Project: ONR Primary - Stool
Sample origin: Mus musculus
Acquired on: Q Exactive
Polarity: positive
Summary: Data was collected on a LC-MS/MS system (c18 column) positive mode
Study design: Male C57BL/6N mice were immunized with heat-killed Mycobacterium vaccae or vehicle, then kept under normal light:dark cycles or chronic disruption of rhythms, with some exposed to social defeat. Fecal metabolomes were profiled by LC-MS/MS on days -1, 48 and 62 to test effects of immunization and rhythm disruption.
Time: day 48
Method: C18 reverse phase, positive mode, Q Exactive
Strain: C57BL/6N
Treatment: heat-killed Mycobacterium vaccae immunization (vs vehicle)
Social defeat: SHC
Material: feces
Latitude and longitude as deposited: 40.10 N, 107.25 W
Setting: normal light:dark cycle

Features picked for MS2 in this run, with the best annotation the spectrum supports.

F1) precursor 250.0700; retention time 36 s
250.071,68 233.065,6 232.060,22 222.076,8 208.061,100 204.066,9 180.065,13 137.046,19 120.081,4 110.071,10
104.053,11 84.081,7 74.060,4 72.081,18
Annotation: Likely formula C12H11NO5 ([M+H]+, ion C12H12NO5+). Confidence 0.80.
Peak assignments: m/z 120.081 C8H10N+ | m/z 180.065 C9H10NO3+ | m/z 204.066 C11H10NO3+ | m/z 208.061 C10H10NO4+ | m/z 222.076 C11H12NO4+ | m/z 232.060 C12H10NO4+ | m/z 250.071 precursor

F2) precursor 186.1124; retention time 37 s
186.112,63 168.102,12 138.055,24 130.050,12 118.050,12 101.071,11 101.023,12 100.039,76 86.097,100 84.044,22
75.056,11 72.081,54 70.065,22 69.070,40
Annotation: Composition C9H16NO3+; not identified further. Confidence 1.00.
Peak assignments: m/z 69.070 C5H9+ | m/z 70.065 C4H8N+ | m/z 72.081 C4H10N+ | m/z 84.044 C4H6NO+ | m/z 86.097 C5H12N+ | m/z 100.039 C4H6NO2+ | m/z 101.023 C4H5O3+ | m/z 118.050 C4H8NO3+ | m/z 130.050 C5H8NO3+ | m/z 138.055 C7H8NO2+ | m/z 168.102 C9H14NO2+ | m/z 186.112 precursor

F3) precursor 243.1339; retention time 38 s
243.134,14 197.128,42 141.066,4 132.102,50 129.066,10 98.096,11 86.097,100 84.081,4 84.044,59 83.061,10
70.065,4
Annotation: Composition C11H19N2O4+; not identified further. Likely class: Carboxylic acids and derivatives. Confidence 1.00.
Peak assignments: m/z 83.061 C4H7N2+ | m/z 84.044 C4H6NO+ | m/z 84.081 C5H10N+ | m/z 86.097 C5H12N+ | m/z 98.096 C6H12N+ | m/z 129.066 C5H9N2O2+ | m/z 132.102 C6H14NO2+ | m/z 141.066 C6H9N2O2+ | m/z 197.128 C10H17N2O2+ | m/z 243.134 precursor

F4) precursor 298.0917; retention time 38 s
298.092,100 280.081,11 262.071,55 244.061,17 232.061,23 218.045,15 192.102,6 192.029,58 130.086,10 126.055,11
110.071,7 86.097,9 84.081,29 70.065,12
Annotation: Likely formula C13H15NO7 ([M+H]+, ion C13H16NO7+). Confidence 0.86.
Peak assignments: m/z 70.065 C4H8N+ | m/z 84.081 C5H10N+ | m/z 86.097 C5H12N+ | m/z 126.055 C6H8NO2+ | m/z 130.086 C6H12NO2+ | m/z 192.029 C9H6NO4+ | m/z 192.102 C11H14NO2+ | m/z 218.045 C11H8NO4+ | m/z 232.061 C12H10NO4+ | m/z 244.061 C13H10NO4+ | m/z 262.071 C13H12NO5+ | m/z 280.081 C13H14NO6+ | m/z 298.092 precursor

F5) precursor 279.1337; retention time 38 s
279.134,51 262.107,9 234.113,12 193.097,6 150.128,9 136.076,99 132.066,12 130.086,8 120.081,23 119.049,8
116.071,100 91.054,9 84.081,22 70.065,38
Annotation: [M+H]+, C14H18N2O4, NC(Cc1ccc(O)cc1)C(=O)N1CCCC1C(=O)O, tyrosyl-proline [level 2]. Belongs to Carboxylic acids and derivatives.
Peak assignments: m/z 70.065 C4H8N+ pyrrolinium (proline/pyrrolidine immonium) | m/z 84.081 C5H10N+ | m/z 91.054 C7H7+ benzyl/tropylium | m/z 116.071 C5H10NO2+ (*N1CCCC1C(=O)O) | m/z 119.049 C8H7O+ | m/z 120.081 C8H10N+ phenylalanine immonium | m/z 132.066 C5H10NO3+ | m/z 136.076 C8H10NO+ tyrosine immonium | m/z 234.113 C13H16NO3+ | m/z 262.107 C14H16NO4+ | m/z 279.134 precursor

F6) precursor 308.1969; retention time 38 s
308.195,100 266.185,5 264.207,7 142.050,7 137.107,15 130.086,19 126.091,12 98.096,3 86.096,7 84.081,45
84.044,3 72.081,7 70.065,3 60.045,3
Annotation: Composition C16H26N3O3+; not identified further. Likely class: Carboxylic acids and derivatives. Confidence 1.00.
Peak assignments: m/z 60.045 C2H6NO+ | m/z 70.065 C4H8N+ | m/z 72.081 C4H10N+ | m/z 84.044 C4H6NO+ | m/z 84.081 C5H10N+ | m/z 86.096 C5H12N+ | m/z 98.096 C6H12N+ | m/z 126.091 C7H12NO+ | m/z 130.086 C6H12NO2+ | m/z 137.107 C8H13N2+ | m/z 142.050 C6H8NO3+ | m/z 264.207 C15H26N3O+ | m/z 308.195 precursor
Ranked candidates for C16H25N3O3 [M+H]+: CC(=O)NC(CCCCn1c(C)nc2c1CCCC2)C(=O)O (in silico) (0.09) | CC(=O)NC(CCCCn1ccnc1C1CCCC1)C(=O)O (in silico) (0.04) | not listed (0.87)

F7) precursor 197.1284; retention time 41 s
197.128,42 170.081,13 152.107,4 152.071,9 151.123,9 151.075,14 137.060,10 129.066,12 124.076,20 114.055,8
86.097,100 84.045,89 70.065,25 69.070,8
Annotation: Composition C10H17N2O2+; not identified further. Confidence 0.99. Co-elutes with F3, which gives this ion as a fragment: possibly formed in the source.
Peak assignments: m/z 69.070 C5H9+ | m/z 70.065 C4H8N+ | m/z 84.045 C4H6NO+ | m/z 86.097 C5H12N+ | m/z 114.055 C5H8NO2+ | m/z 124.076 C7H10NO+ | m/z 129.066 C5H9N2O2+ | m/z 137.060 C8H9O2+ | m/z 151.075 C9H11O2+ | m/z 151.123 C9H15N2+ | m/z 152.071 C8H10NO2+ | m/z 152.107 C9H14NO+ | m/z 197.128 precursor

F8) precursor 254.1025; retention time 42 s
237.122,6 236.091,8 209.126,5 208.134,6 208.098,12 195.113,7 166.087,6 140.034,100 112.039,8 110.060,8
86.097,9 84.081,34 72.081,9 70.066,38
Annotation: No annotation.

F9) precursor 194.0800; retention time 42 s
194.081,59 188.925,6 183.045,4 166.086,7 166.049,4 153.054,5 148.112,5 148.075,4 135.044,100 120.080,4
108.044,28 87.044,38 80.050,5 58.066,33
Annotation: Composition C10H12NO3+; not identified further. Confidence 0.99.
Peak assignments: m/z 58.066 C3H8N+ | m/z 80.050 C5H6N+ | m/z 87.044 C4H7O2+ | m/z 108.044 C6H6NO+ | m/z 135.044 C8H7O2+ | m/z 153.054 C8H9O3+ | m/z 166.049 C8H8NO3+ | m/z 166.086 C9H12NO2+ | m/z 194.081 precursor

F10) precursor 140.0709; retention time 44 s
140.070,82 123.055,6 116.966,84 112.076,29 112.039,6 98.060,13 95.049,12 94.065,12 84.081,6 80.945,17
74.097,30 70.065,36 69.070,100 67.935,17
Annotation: Composition C7H10NO2+; not identified further. Confidence 0.99.
Peak assignments: m/z 69.070 C5H9+ | m/z 70.065 C4H8N+ | m/z 84.081 C5H10N+ | m/z 94.065 C6H8N+ | m/z 95.049 C6H7O+ | m/z 98.060 C5H8NO+ | m/z 112.039 C5H6NO2+ | m/z 112.076 C6H10NO+ | m/z 140.070 precursor

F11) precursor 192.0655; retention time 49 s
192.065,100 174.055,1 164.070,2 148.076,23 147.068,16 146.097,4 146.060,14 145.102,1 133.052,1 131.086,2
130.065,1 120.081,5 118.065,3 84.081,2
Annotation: Likely formula C10H9NO3 ([M+H]+, ion C10H10NO3+). Confidence 0.96.
Peak assignments: m/z 118.065 C8H8N+ | m/z 120.081 C8H10N+ | m/z 130.065 C9H8N+ | m/z 146.060 C9H8NO+ | m/z 147.068 C9H9NO+• | m/z 148.076 C9H10NO+ | m/z 164.070 C9H10NO2+ | m/z 174.055 C10H8NO2+ | m/z 192.065 precursor

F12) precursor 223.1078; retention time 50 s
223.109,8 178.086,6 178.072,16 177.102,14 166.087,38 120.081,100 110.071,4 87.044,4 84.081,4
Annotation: Glycyl-phenylalanine, NCC(=O)NC(Cc1ccccc1)C(=O)O or a close isomer (C11H14N2O3, [M+H]+). Likely class: Carboxylic acids and derivatives. Confidence 0.91.
Peak assignments: m/z 120.081 C8H10N+ | m/z 166.087 C9H12NO2+ | m/z 177.102 C10H13N2O+ | m/z 178.086 C10H12NO2+ | m/z 223.109 precursor
Ranked candidates for C11H14N2O3 [M+H]+: Glycyl-phenylalanine, NCC(=O)NC(Cc1ccccc1)C(=O)O (0.91) | not listed (0.09)

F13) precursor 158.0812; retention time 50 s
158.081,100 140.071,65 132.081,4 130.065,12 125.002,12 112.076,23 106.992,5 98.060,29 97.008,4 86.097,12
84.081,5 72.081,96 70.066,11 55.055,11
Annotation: Composition C7H12NO3+; not identified further. Confidence 0.98.
Peak assignments: m/z 55.055 C4H7+ | m/z 70.066 C4H8N+ | m/z 72.081 C4H10N+ | m/z 84.081 C5H10N+ | m/z 86.097 C5H12N+ | m/z 98.060 C5H8NO+ | m/z 112.076 C6H10NO+ | m/z 140.071 C7H10NO2+ | m/z 158.081 precursor

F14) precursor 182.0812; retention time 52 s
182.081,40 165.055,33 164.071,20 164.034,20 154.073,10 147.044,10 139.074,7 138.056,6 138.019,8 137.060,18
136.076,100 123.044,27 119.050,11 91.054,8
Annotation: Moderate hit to Tyrosine, NC(Cc1ccc(O)cc1)C(=O)O; C9H11NO3 as [M+H]+. The formula is firmer than the structure. (Organic acids and derivatives / Carboxylic acids and derivatives).
Peak assignments: m/z 91.054 C7H7+ | m/z 119.050 C8H7O+ | m/z 123.044 C7H7O2+ | m/z 136.076 C8H10NO+ | m/z 147.044 C9H7O2+ | m/z 165.055 C9H9O3+ | m/z 182.081 precursor

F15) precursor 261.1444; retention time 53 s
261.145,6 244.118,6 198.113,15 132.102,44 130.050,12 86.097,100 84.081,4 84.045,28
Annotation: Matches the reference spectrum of gamma-Glutamylleucine. Formula C11H20N2O5, ion [M+H]+, structure CC(C)CC(N=C(O)CCC(N)C(=O)O)C(=O)O. No standard was run, so an isomer is possible. (Carboxylic acids and derivatives).
Peak assignments: m/z 84.045 C4H6NO+ | m/z 86.097 C5H12N+ | m/z 130.050 C5H8NO3+ | m/z 132.102 C6H14NO2+ | m/z 198.113 C10H16NO3+ | m/z 244.118 C11H18NO5+ | m/z 261.145 precursor

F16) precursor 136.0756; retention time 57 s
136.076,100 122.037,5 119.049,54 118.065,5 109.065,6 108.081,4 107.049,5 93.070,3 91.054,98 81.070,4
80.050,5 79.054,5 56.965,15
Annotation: Composition C8H10NO+; not identified further. Confidence 1.00.
Peak assignments: m/z 79.054 C6H7+ | m/z 80.050 C5H6N+ | m/z 81.070 C6H9+ | m/z 91.054 C7H7+ | m/z 107.049 C7H7O+ | m/z 108.081 C7H10N+ | m/z 109.065 C7H9O+ | m/z 118.065 C8H8N+ | m/z 119.049 C8H7O+ | m/z 136.076 precursor

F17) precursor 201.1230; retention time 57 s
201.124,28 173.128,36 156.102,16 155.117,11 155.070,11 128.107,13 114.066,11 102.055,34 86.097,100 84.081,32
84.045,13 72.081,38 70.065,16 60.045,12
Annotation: Composition C9H17N2O3+; not identified further. Likely class: Carboxylic acids and derivatives. Confidence 1.00.
Peak assignments: m/z 60.045 C2H6NO+ | m/z 70.065 C4H8N+ | m/z 72.081 C4H10N+ | m/z 84.045 C4H6NO+ | m/z 84.081 C5H10N+ | m/z 86.097 C5H12N+ | m/z 102.055 C4H8NO2+ | m/z 128.107 C7H14NO+ | m/z 155.070 C8H11O3+ | m/z 155.117 C8H15N2O+ | m/z 156.102 C8H14NO2+ | m/z 173.128 C8H17N2O2+ | m/z 201.124 precursor

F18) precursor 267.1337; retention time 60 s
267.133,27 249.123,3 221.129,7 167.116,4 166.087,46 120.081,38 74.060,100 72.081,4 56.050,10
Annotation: Putatively H-Thr-Phe-OH (C13H18N2O4, [M+H]+): CC(O)C(N)C(=O)NC(Cc1ccccc1)C(=O)O. Belongs to Carboxylic acids and derivatives.
Peak assignments: m/z 56.050 C3H6N+ | m/z 72.081 C4H10N+ | m/z 74.060 C3H8NO+ | m/z 120.081 C8H10N+ phenylalanine immonium | m/z 166.087 C9H12NO2+ (*NC(Cc1ccccc1)C(=O)O) | m/z 221.129 C12H17N2O2+ | m/z 249.123 C13H17N2O3+ | m/z 267.133 precursor

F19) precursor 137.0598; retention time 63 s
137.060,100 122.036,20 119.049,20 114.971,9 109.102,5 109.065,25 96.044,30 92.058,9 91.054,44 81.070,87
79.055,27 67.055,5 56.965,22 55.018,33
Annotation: Composition C8H9O2+; not identified further. Confidence 0.99.
Peak assignments: m/z 55.018 C3H3O+ | m/z 67.055 C5H7+ | m/z 79.055 C6H7+ | m/z 81.070 C6H9+ | m/z 91.054 C7H7+ | m/z 109.065 C7H9O+ | m/z 119.049 C8H7O+ | m/z 122.036 C7H6O2+• | m/z 137.060 precursor

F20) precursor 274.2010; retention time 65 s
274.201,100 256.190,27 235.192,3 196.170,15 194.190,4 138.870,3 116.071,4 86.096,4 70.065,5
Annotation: Likely formula C14H27NO4 ([M+H]+, ion C14H28NO4+). Confidence 0.89.
Peak assignments: m/z 70.065 C4H8N+ | m/z 86.096 C5H12N+ | m/z 116.071 C5H10NO2+ | m/z 194.190 C13H24N+ | m/z 196.170 C12H22NO+ | m/z 235.192 C12H27O4+ | m/z 256.190 C14H26NO3+ | m/z 274.201 precursor

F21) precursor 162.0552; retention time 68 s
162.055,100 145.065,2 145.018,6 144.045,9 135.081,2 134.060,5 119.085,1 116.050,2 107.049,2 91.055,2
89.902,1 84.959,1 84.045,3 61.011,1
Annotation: Likely formula C9H7NO2 ([M+H]+, ion C9H8NO2+). Confidence 0.92.
Peak assignments: m/z 91.055 C7H7+ | m/z 107.049 C7H7O+ | m/z 116.050 C8H6N+ | m/z 134.060 C8H8NO+ | m/z 144.045 C9H6NO+ | m/z 162.055 precursor
Ranked candidates for C9H7NO2 [M+H]+: Quinoline-4,8-diol, Oc1ccnc2c(O)cccc12 (0.13) | quinoline-2,6-diol, Oc1ccc2nc(O)ccc2c1 (0.10) | Jineol, Oc1cnc2c(O)cccc2c1 (0.09) | not listed (0.68)

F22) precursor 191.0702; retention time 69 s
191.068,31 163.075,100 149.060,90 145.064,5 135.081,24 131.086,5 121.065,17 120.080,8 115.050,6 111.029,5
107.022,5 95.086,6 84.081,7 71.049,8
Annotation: Composition C11H11O3+; not identified further. Confidence 1.00.
Peak assignments: m/z 71.049 C4H7O+ | m/z 121.065 C8H9O+ | m/z 135.081 C9H11O+ | m/z 145.064 C10H9O+ | m/z 149.060 C9H9O2+ | m/z 163.075 C10H11O2+ | m/z 191.068 precursor

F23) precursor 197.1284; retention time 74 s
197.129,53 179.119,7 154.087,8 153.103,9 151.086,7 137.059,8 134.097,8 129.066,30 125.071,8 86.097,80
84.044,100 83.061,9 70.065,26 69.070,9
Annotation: Composition C10H17N2O2+; not identified further. Likely class: Carboxylic acids and derivatives. Confidence 1.00.
Peak assignments: m/z 69.070 C5H9+ | m/z 70.065 C4H8N+ | m/z 83.061 C4H7N2+ | m/z 84.044 C4H6NO+ | m/z 86.097 C5H12N+ | m/z 125.071 C6H9N2O+ | m/z 129.066 C5H9N2O2+ | m/z 134.097 C9H12N+ | m/z 137.059 C8H9O2+ | m/z 151.086 C8H11N2O+ | m/z 153.103 C8H13N2O+ | m/z 154.087 C8H12NO2+ | m/z 179.119 C10H15N2O+ | m/z 197.129 precursor

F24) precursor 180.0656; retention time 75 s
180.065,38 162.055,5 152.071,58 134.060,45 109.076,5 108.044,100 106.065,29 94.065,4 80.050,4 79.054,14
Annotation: Composition C9H10NO3+; not identified further. Confidence 1.00.
Peak assignments: m/z 79.054 C6H7+ | m/z 94.065 C6H8N+ | m/z 106.065 C7H8N+ | m/z 108.044 C6H6NO+ | m/z 134.060 C8H8NO+ | m/z 152.071 C8H10NO2+ | m/z 162.055 C9H8NO2+ | m/z 180.065 precursor
Ranked candidates: 2-[2-formyl-5-(hydroxymethyl)pyrrol-1-yl]propanoic acid, CC(C(=O)O)n1c(C=O)ccc1CO as [M+H-H2O]+ (in silico) (0.17) | CC1C(=O)OCc2ccc(C=O)n21 as [M+H]+ (0.04) | not listed (0.79)

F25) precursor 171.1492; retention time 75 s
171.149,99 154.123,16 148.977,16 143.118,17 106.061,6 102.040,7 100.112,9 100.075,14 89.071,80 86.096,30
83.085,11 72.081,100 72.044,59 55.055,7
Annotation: Likely formula C9H18N2O ([M+H]+, ion C9H19N2O+). Confidence 0.97.
Peak assignments: m/z 55.055 C4H7+ | m/z 72.044 C3H6NO+ | m/z 72.081 C4H10N+ | m/z 83.085 C6H11+ | m/z 86.096 C5H12N+ | m/z 89.071 C3H9N2O+ | m/z 100.075 C5H10NO+ | m/z 100.112 C6H14N+ | m/z 143.118 C7H15N2O+ | m/z 154.123 C9H16NO+ | m/z 171.149 precursor
Ranked candidates for C9H18N2O [M+H]+: 3-Cyclohexyl-1,1-dimethylurea, CN(C)C(=O)NC1CCCCC1 (0.17) | not listed (0.83)

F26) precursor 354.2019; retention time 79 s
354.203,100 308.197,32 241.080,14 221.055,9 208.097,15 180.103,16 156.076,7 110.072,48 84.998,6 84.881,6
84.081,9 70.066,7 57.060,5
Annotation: Best ion formula, uncertain: C17H28N3O5+. Likely class: Carboxylic acids and derivatives. Confidence 0.78.
Peak assignments: m/z 70.066 C4H8N+ | m/z 84.081 C5H10N+ | m/z 110.072 C5H8N3+ | m/z 156.076 C6H10N3O2+ | m/z 180.103 C10H14NO2+ | m/z 208.097 C11H14NO3+ | m/z 308.197 C16H26N3O3+ | m/z 354.203 precursor
Ranked candidates for C17H27N3O5 [M+H]+: O=C(O)CCCCCCCCCC(=O)NC(Cc1cnc[nH]1)C(=O)O (in silico) (0.11) | not listed (0.89)

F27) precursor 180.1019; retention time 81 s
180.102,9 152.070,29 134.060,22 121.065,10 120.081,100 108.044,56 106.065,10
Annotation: Likely formula C10H13NO2 ([M+H]+, ion C10H14NO2+). Confidence 0.97.
Peak assignments: m/z 106.065 C7H8N+ | m/z 108.044 C6H6NO+ | m/z 120.081 C8H10N+ | m/z 121.065 C8H9O+ | m/z 134.060 C8H8NO+ | m/z 152.070 C8H10NO2+ | m/z 180.102 precursor
Ranked candidates for C10H13NO2 [M+H]+: N-[4-(2-hydroxyethyl)phenyl]acetamide, CC(=O)Nc1ccc(CCO)cc1 (0.06) | Methyl l-phenylalaninate, COC(=O)C(N)Cc1ccccc1 (0.04) | not listed (0.90)

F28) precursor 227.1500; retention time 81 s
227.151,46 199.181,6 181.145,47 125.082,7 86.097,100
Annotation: Likely formula C10H18N4O2 ([M+H]+, ion C10H19N4O2+). Likely class: Carboxylic acids and derivatives. Confidence 0.96.
Peak assignments: m/z 86.097 C5H12N+ | m/z 125.082 C5H9N4+ | m/z 181.145 C9H17N4+ | m/z 227.151 precursor
Ranked candidates for C10H18N4O2 [M+H]+: CC(C)CC(NCc1cn(C)nn1)C(=O)O (0.32) | CC(C)CC(NCc1ncnn1C)C(=O)O (0.03) | not listed (0.65)

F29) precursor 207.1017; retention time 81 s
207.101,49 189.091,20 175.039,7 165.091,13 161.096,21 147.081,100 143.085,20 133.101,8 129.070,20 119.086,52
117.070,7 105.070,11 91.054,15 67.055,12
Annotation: Level 3: related to the [M+H]+ ion of 2-Methyl-3-methoxy-4-phenylbutyric acid, COC(Cc1ccccc1)C(C)C(=O)O, with -H2 (-2.0157 Da). That gives C12H14O3 ([M+H]+). Treat the relationship as a lead only.
Peak assignments: m/z 67.055 C5H7+ | m/z 91.054 C7H7+ | m/z 105.070 C8H9+ | m/z 117.070 C9H9+ | m/z 119.086 C9H11+ | m/z 129.070 C10H9+ | m/z 133.101 C10H13+ | m/z 143.085 C11H11+ | m/z 147.081 C10H11O+ | m/z 161.096 C11H13O+ | m/z 165.091 C10H13O2+ | m/z 189.091 C12H13O2+ | m/z 207.101 precursor

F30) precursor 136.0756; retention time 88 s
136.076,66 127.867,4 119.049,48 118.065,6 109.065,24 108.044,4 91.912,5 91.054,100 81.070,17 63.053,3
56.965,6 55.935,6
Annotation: Composition C8H10NO+; not identified further. Confidence 1.00.
Peak assignments: m/z 81.070 C6H9+ | m/z 91.054 C7H7+ | m/z 108.044 C6H6NO+ | m/z 109.065 C7H9O+ | m/z 118.065 C8H8N+ | m/z 119.049 C8H7O+ | m/z 136.076 precursor
